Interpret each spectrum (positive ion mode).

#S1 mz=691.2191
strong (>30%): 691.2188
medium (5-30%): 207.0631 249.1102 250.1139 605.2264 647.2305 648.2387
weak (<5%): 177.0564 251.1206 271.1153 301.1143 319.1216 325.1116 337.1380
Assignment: Composition C31H40NaO16+; not identified further. This ion alone may not settle the call. Confidence 0.90. Retention time: 170 s.

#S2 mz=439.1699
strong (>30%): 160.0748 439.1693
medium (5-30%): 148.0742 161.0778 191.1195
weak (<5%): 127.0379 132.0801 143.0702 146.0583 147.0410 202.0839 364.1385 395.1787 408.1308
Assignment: Peaks explained: 395.1787 C19H27N2O7+, 202.0839 C12H12NO2+, 160.0748 C10H10NO+, 148.0742 C9H10NO+, 146.0583 C9H8NO+, 127.0379 C6H7O3+. Likely formula C20H26N2O9 ([M+H]+, ion C20H27N2O9+). Confidence 0.97. Retention time: 76 s.
Chance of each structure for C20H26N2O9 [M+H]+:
CNCCc1c[nH]c2ccc(OC3OC(COC(=O)CC(=O)O)C(O)C(O)C3O)cc12 (in silico): 0.18
none of these: 0.82

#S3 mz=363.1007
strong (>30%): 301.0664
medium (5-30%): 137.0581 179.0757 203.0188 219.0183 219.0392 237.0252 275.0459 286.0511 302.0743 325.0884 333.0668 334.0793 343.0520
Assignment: Not annotated. Retention time: 170 s.

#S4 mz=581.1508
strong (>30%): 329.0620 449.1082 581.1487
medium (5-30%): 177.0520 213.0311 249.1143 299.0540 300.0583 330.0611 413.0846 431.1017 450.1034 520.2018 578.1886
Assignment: Main product ions: 449.1082 C21H21O11+, 413.0846 C21H17O9+, 329.0620 C17H13O7+, 177.0520 C10H9O3+. Composition C26H29O15+; not identified further. Confidence 0.93. Retention time: 128 s.

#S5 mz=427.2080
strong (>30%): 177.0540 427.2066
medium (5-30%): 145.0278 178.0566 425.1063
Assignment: Assigned ions: 177.0540 C10H9O3+, 145.0278 C9H5O2+. Likely formula C20H30N2O8 ([M+H]+, ion C20H31N2O8+). Likely class: Organooxygen compounds. Confidence 0.93. Retention time: 76 s.
Chance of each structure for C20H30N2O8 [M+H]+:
COc1cc(C=CC(=O)NCCCCN)ccc1OC1OC(CO)C(O)C(O)C1O (in silico): 0.23
none of these: 0.77

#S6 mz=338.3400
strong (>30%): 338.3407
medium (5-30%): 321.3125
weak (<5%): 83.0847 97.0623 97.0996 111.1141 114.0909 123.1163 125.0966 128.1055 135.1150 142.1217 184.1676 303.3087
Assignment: Assigned ions: 321.3125 C22H41O+, 114.0909 C6H12NO+, 97.0996 C7H13+. Likely formula C22H43NO ([M+H]+, ion C22H44NO+). Confidence 0.92. Retention time: 682 s.

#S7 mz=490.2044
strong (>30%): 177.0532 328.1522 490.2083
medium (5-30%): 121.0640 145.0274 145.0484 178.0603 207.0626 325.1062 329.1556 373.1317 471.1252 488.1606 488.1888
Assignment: Fragments: 328.1522 C19H22NO4+, 177.0532 C10H9O3+. Likely formula C25H31NO9 ([M+H]+, ion C25H32NO9+). Confidence 0.94. Retention time: 162 s.

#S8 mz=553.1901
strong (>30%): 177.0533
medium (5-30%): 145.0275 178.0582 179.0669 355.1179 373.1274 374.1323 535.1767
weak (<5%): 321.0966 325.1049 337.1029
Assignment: Fragments: 535.1767 C26H31O12+, 373.1274 C20H21O7+, 355.1179 C20H19O6+, 321.0966 C16H17O7+, 177.0533 C10H9O3+, 145.0275 C9H5O2+. Likely formula C26H32O13 ([M+H]+, ion C26H33O13+). Confidence 0.92. Retention time: 122 s.

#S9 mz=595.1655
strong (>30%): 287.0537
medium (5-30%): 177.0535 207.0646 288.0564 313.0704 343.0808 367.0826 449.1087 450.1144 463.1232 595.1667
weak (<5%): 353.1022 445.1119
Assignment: The precursor loses C6H10O4 (an anhydro-deoxyhexose) to 449.1087. Tentative: kaempferol-3-O-rutinoside (C27H30O15, [M+H]+), OC1C(COC2OC(C)C(O)C(O)C2O)OC(Oc2c(-c3ccc(O)cc3)oc3cc(O)cc(O)c3c2=O)C(O)C1O, or a close isomer. Alternative with the same formula: Luteolin 7-rutinoside (CC1OC(OCC2OC(Oc3cc(O)c4c(=O)cc(-c5ccc(O)c(O)c5)oc4c3)C(O)C(O)C2O)C(O)C(O)C1O). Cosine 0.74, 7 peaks. Retention time: 144 s.

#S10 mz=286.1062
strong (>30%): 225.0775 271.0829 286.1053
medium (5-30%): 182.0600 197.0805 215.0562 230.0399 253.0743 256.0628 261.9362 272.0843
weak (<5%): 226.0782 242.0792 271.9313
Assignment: Assigned ions: 242.0792 C14H12NO3+, 197.0805 C10H13O4+, 182.0600 C12H8NO+. Likely formula C16H15NO4 ([M+H]+, ion C16H16NO4+). Confidence 0.93. Retention time: 295 s.
Chance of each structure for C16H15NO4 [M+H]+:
2-hydroxy-1,3-dimethoxy-10-methylacridin-9-one, COc1cc2c(c(OC)c1O)c(=O)c1ccccc1n2C: 0.14
1-Hydroxy-3,4-dimethoxy-10-methylacridan-9-one, COc1cc(O)c2c(=O)c3ccccc3n(C)c2c1OC: 0.04
none of these: 0.82

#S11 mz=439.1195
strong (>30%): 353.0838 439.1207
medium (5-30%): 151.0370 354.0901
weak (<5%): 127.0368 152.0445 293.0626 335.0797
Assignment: Likely formula C18H24O11 ([M+Na]+, ion C18H24NaO11+). Likely class: Tannins. Confidence 0.93. Retention time: 137 s.
Chance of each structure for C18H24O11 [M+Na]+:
COc1cc(C(=O)OCC2OC(OC(C)(C)C(=O)O)C(O)C(O)C2O)ccc1O (in silico): 0.22
none of these: 0.78

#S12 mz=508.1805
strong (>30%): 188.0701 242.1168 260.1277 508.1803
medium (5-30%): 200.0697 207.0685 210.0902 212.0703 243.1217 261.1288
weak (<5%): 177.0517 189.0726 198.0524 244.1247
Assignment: Fragment formulas: 260.1277 C15H18NO3+, 242.1168 C15H16NO2+, 212.0703 C13H10NO2+, 210.0902 C14H12NO+, 200.0697 C12H10NO2+, 188.0701 C11H10NO2+. Likely formula C24H29NO11 ([M+H]+, ion C24H30NO11+). Likely class: Quinolines and derivatives. Confidence 0.90. Retention time: 147 s.

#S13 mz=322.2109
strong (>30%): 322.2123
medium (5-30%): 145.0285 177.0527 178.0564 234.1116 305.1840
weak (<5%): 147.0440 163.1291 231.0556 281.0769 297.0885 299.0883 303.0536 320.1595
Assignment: Fragments: 234.1116 C13H16NO3+, 177.0527 C10H9O3+. Likely formula C17H27N3O3 ([M+H]+, ion C17H28N3O3+). Confidence 0.92. Retention time: 75 s.
Chance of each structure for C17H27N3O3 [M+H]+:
COc1cc(C=CC(=O)NCCCNCCCCN)ccc1O (in silico): 0.18
COc1cc(C=CC(=O)NCCCCNCCCN)ccc1O: 0.15
none of these: 0.67

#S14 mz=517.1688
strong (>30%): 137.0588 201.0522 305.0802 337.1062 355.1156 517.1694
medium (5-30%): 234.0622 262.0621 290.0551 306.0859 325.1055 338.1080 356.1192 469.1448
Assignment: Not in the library, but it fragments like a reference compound (COc1cc(C2Oc3c(OC)cc(C=CC(=O)OC4CC(O)(C(=O)O)CC(O)C4O)cc3C2CO)ccc1O) offset by -30.0106 = -CH2O. (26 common, 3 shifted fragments) Likely C26H28O11, observed as [M+H]+. The scaffold is a hypothesis. Retention time: 211 s.

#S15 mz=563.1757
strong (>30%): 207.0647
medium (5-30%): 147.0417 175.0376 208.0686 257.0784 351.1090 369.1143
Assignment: Fragment formulas: 369.1143 C17H21O9+, 257.0784 C15H13O4+, 207.0647 C11H11O4+, 175.0376 C10H7O3+. Likely formula C27H30O13 ([M+H]+, ion C27H31O13+). Confidence 0.96. Retention time: 203 s.

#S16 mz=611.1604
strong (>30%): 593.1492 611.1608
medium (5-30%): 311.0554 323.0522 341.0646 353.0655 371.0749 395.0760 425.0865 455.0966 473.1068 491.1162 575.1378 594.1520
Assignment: Fragment formulas: 593.1492 C27H29O15+, 341.0646 C18H13O7+. Level 3: C27H30O16 | [M+H]+ | Luteolin 6-C-glucoside 8-C-arabinoside or isomer | O=c1cc(-c2ccc(O)c(O)c2)oc2c(C3OC(CO)C(O)C(O)C3O)c(O)c(C3OC(CO)C(O)C(O)C3O)c(O)c12. Retention time: 101 s.

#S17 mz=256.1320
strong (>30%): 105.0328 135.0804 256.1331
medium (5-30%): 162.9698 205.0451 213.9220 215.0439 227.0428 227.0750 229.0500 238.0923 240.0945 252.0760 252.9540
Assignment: Peaks explained: 135.0804 C9H11O+, 105.0328 C7H5O+. Composition C16H18NO2+; not identified further. Confidence 0.97. Retention time: 278 s.

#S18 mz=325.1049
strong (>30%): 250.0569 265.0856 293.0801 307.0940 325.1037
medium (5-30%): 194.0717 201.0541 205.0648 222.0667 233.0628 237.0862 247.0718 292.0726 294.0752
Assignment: Peaks explained: 307.0940 C19H15O4+, 293.0801 C18H13O4+, 265.0856 C17H13O3+, 201.0541 C12H9O3+. Composition C19H17O5+; not identified further. May be an in-source fragment. Confidence 0.96. Retention time: 211 s.

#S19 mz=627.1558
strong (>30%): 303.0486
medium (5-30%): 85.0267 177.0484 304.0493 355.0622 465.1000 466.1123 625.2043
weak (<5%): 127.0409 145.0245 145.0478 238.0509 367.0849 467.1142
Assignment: Fragments: 465.1000 C21H21O12+, 367.0849 C13H19O12+, 355.0622 C15H15O10+, 303.0486 C15H11O7+, 145.0478 C6H9O4+, 85.0267 C4H5O2+. Likely formula C27H30O17 ([M+H]+, ion C27H31O17+). Likely class: Flavonoids. Confidence 0.75. Retention time: 123 s.

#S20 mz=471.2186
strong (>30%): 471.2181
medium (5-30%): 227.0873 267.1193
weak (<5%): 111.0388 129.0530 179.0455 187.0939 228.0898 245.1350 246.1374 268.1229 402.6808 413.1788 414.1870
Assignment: Peaks explained: 227.0873 C9H16NaO5+, 129.0530 C6H9O3+. Likely formula C21H36O10 ([M+Na]+, ion C21H36NaO10+). Confidence 0.95. Retention time: 254 s.

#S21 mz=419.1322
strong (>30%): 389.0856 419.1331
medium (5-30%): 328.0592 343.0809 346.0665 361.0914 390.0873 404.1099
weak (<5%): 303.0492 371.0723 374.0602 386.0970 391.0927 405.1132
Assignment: Assigned ions: 389.0856 C19H17O9+, 371.0723 C19H15O8+, 361.0914 C18H17O8+, 343.0809 C18H15O7+, 303.0492 C15H11O7+. Composition C21H23O9+; not identified further. Confidence 1.00. Retention time: 340 s.

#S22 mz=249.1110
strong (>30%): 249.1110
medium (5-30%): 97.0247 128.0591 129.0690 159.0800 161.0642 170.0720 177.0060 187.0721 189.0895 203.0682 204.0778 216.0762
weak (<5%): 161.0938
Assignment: Fragment formulas: 189.0895 C12H13O2+, 159.0800 C11H11O+, 129.0690 C10H9+. Composition C14H17O4+; not identified further. May be an in-source fragment. Confidence 0.97. Retention time: 128 s.

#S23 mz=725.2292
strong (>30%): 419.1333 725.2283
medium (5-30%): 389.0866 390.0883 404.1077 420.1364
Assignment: Assigned ions: 419.1333 C21H23O9+, 389.0866 C19H17O9+. Likely formula C33H40O18 ([M+H]+, ion C33H41O18+). Confidence 0.98. Retention time: 244 s.
Chance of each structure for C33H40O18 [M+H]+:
Natsudaidain 3-(4-O-3-hydroxy-3-methylglutaroylglucoside), COc1ccc(-c2oc3c(OC)c(OC)c(OC)c(OC)c3c(=O)c2OC2OC(CO)C(OC(=O)CC(C)(O)CC(=O)O)C(O)C2O)cc1OC: 0.43
COc1ccc(-c2oc3c(OC)c(OC)c(OC)c(OC)c3c(=O)c2OC2OC(COC(=O)CC(C)(O)CC(=O)O)C(O)C(O)C2O)cc1OC: 0.36
none of these: 0.21

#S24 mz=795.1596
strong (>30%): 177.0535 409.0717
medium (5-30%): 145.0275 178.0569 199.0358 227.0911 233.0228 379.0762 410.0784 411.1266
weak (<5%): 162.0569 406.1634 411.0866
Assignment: Fragment formulas: 227.0911 C11H15O5+, 199.0358 C10H8NaO3+, 177.0535 C10H9O3+, 145.0275 C9H5O2+. Composition C32H36NaO22+; not identified further. Likely class: Organooxygen compounds. Confidence 0.97. Retention time: 100 s.

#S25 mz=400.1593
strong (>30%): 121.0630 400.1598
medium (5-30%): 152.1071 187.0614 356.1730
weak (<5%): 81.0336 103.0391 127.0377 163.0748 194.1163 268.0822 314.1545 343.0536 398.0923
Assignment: Assigned ions: 268.0822 C12H14NO6+, 163.0748 C10H11O2+, 152.1071 C9H14NO+, 121.0630 C8H9O+, 103.0391 C4H7O3+, 81.0336 C5H5O+. Likely formula C18H25NO9 ([M+H]+, ion C18H26NO9+). Confidence 0.93. Retention time: 70 s.
Chance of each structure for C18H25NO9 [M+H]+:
CNCCc1ccc(OC2OC(COC(=O)CC(=O)O)C(O)C(O)C2O)cc1 (in silico): 0.22
none of these: 0.78

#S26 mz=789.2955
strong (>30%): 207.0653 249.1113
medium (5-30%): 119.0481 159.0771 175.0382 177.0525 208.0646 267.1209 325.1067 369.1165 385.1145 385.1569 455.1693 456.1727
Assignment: Assigned ions: 249.1113 C14H17O4+, 207.0653 C11H11O4+, 175.0382 C10H7O3+. Likely formula C39H48O17 ([M+H]+, ion C39H49O17+). Likely class: Lignan glycosides. Confidence 0.95. Retention time: 223 s.
Chance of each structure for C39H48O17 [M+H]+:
COc1cc(C=CC(=O)OCC2OC(OCC3C(CO)Cc4cc(OC)c(O)c(OC)c4C3c3cc(OC)c(O)c(OC)c3)C(O)C(O)C2O)cc(OC)c1O: 0.48
COc1cc(C=CC(=O)OCC2OC(OCC3C(Cc4cc(OC)c(O)c(OC)c4)COC3c3cc(OC)c(O)c(OC)c3)C(O)C(O)C2O)cc(OC)c1O: 0.06
COc1cc(C=CC(=O)OCC2OC(OCC3C(OC)Cc4cc(OC)c(O)c(OC)c4C3c3cc(OC)c(O)c(OC)c3)C(O)C(O)C2O)cc(OC)c1O: 0.06
none of these: 0.40

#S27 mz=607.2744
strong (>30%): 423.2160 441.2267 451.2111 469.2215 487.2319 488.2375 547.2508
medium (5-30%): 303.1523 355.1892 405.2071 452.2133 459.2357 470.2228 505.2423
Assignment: Assigned ions: 547.2508 C29H39O10+, 487.2319 C27H35O8+, 451.2111 C20H35O11+, 423.2160 C26H31O5+. Likely formula C31H42O12 ([M+H]+, ion C31H43O12+). Confidence 0.95. Retention time: 223 s.

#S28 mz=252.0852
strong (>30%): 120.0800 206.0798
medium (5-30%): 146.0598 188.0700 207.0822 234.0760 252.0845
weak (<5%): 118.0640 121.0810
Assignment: Composition C12H14NO5+; not identified further. Confidence 1.00. Retention time: 117 s.

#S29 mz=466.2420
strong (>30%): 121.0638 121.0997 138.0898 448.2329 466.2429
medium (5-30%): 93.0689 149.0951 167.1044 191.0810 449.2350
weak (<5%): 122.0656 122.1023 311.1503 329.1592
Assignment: Fragments: 448.2329 C24H34NO7+, 138.0898 C8H12NO+, 121.0638 C8H9O+. Likely formula C24H35NO8 ([M+H]+, ion C24H36NO8+). Confidence 0.93. Retention time: 142 s.

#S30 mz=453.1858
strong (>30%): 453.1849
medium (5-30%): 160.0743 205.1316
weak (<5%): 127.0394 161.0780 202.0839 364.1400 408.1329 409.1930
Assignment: Peaks explained: 409.1930 C20H29N2O7+, 205.1316 C12H17N2O+, 202.0839 C12H12NO2+, 160.0743 C10H10NO+, 127.0394 C6H7O3+. Likely formula C21H28N2O9 ([M+H]+, ion C21H29N2O9+). Confidence 0.95. Retention time: 78 s.
Chance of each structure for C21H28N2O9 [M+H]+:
CN(C)CCc1c[nH]c2ccc(OC3OC(COC(=O)CC(=O)O)C(O)C(O)C3O)cc12 (in silico): 0.12
CN(C)CCc1c[nH]c2cccc(OC3OC(COC(=O)CC(=O)O)C(O)C(O)C3O)c12 (in silico): 0.06
none of these: 0.82

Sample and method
Species: Citrus sinensis
MS platform: maXis 4G
Study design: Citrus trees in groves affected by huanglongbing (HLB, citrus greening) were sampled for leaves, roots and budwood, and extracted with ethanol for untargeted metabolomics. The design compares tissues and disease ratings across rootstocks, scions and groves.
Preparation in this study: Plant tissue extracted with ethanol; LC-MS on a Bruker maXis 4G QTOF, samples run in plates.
Hlb disease rating: 3.5
Strain: Temple
Genotype: rootstock: Cleopatra Mandarin
Material: Budwood
Dataset: UCR citrus Valencia Citron 2D leaf mapping
Tags: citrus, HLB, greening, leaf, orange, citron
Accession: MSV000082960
